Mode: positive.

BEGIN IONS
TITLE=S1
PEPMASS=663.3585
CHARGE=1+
83.0855 14 C6H11+
97.1011 39 C7H13+
107.0854 20 C8H11+
121.1010 21 C9H13+
125.0960 73 C8H13O+
149.0960 23 C10H13O+
167.1066 18 C10H15O2+
171.1012 13 C9H15O3+
189.1120 83 C9H17O4+
213.1118 12 C11H17O4+
227.1273 100 C12H19O4+
245.1378 22 C12H21O5+
397.2220 16 C21H33O7+
415.2323 30 C21H35O8+
439.2308 14 C23H35O8+
457.2434 24 C23H37O9+
475.2534 28 C23H39O10+
627.3365 17 C32H51O12+ loss of 2 H2O
END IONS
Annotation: Ion formula probably C32H55O14+. Retention 5.3 min.

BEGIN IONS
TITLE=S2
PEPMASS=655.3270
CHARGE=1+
95.0855 3 C7H11+
97.1012 5 C7H13+
107.0854 3 C8H11+
109.1010 3 C8H13+
125.0959 9
184.0731 9
189.1118 6
211.0939 12
227.1273 9
241.1045 3
421.2190 3
437.2140 10
439.2294 3
467.2228 12
593.3270 5
609.3242 8
637.3146 4 C32H43FN8O3P+ loss of H2O
655.3270 100 C32H45FN8O4P+ (precursor)
END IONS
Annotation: Formula C32H44FN8O4P ([M+H]+), rings plus double bonds: 15. No structure assigned. Retention 5.6 min.

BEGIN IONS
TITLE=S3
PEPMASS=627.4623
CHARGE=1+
57.0701 25 C4H9+
69.0698 18 C5H9+
71.0855 29 C5H11+
81.0698 19 C6H9+
83.0855 20 C6H11+
85.1011 22 C6H13+
95.0855 34 C7H11+
97.1012 18 C7H13+
107.0855 21 C8H11+
109.1011 29 C8H13+
121.1011 17 C9H13+
147.1167 18 C11H15+
161.1322 19 C12H17+
253.1951 15 C19H25+
299.2004 28 C20H27O2+
421.3454 22 C30H45O+
439.3568 100 C30H47O2+
440.3609 18
END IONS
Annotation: Ion formula C39H63O6+; adduct and structure open. Class: Prenol lipids. Retention 8.7 min.

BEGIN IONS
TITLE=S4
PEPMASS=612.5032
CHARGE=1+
57.0701 48 C4H9+
59.0493 7 C3H7O+
71.0855 51 C5H11+
81.0700 8 C6H9+
83.0855 11 C6H11+
85.1011 36 C6H13+
87.0440 10 C4H7O2+
89.0596 100
95.0854 7 C7H11+
97.1011 11 C7H13+
117.0909 8 C6H13O2+
130.0862 8
133.0858 56
177.1120 21
283.1747 8 C12H27O7+
283.2626 12 C18H35O2+
284.2660 8
595.4812 11
END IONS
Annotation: Likely formula C32H66O9 ([M+NH4]+, ion C32H70NO9+). Retention 8.7 min.
Possible structures for C32H66O9 [M+NH4]+ (probability): 43% CCCCCCCCCCCCCCCCOCCOCCOCCOCCOCCOCCOCCOCCO | 57% not listed

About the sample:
Source given for the study: built environment
Acquired on: Q Exactive
Preparation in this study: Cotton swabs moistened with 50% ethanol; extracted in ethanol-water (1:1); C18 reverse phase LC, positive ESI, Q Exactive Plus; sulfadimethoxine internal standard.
This injection: setting: office building; material: linoleum surface swab; surface location: floor_addIfOfficeOrLab; extract: 50% ethanol; method: C18 positive ESI Q Exactive Plus
Project: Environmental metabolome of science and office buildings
